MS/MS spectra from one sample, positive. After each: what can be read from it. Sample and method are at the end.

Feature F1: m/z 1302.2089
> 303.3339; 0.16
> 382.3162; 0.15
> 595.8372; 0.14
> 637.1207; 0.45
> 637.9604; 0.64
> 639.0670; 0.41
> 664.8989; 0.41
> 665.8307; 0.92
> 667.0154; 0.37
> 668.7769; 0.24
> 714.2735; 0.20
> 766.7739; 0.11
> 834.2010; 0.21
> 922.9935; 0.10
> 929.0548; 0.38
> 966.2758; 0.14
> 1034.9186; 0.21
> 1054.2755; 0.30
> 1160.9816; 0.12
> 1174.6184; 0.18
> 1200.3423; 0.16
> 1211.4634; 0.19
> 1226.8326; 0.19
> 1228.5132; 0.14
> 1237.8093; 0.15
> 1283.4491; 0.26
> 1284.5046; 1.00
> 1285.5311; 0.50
Not annotated. It comes off at 4407 s.

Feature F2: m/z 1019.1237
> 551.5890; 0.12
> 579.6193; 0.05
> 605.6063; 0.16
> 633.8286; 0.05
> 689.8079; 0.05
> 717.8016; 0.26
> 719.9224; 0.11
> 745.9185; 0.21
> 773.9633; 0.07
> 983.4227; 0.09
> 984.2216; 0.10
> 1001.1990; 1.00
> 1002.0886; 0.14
Unknown. It comes off at 4498 s.

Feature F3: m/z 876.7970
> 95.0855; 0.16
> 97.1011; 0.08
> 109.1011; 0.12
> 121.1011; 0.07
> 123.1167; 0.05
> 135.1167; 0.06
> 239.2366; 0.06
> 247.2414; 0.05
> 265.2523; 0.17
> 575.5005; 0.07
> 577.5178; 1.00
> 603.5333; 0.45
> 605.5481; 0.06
triacylglycerol; TG 52:2; C55H102O6; [M+NH4]+. It comes off at 4367 s.
Fragment ions: 605.5481 = C39H73O4+ | 603.5333 = C39H71O4+ | 577.5178 = C37H69O4+ | 575.5005 = C37H67O4+ | 265.2523 = C18H33O+ | 247.2414 = C18H31+ | 239.2366 = C16H31O+ | 135.1167 = C10H15+ | 123.1167 = C9H15+ | 121.1011 = C9H13+ | 109.1011 = C8H13+ | 97.1011 = C7H13+ | 95.0855 = C7H11+

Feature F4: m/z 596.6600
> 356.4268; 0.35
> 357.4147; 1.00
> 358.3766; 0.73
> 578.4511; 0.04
No confident match or formula. It comes off at 4451 s.

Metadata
Organism or sample type: Homo sapiens
Acquired on: LTQ Orbitrap Velos
Material: primary human airway epithelial cells
Treatment: mock infection
Extract: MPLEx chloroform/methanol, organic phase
Time: 36 h
Method: lipidomics, positive mode, LTQ Orbitrap Velos, HSS T3 column
Data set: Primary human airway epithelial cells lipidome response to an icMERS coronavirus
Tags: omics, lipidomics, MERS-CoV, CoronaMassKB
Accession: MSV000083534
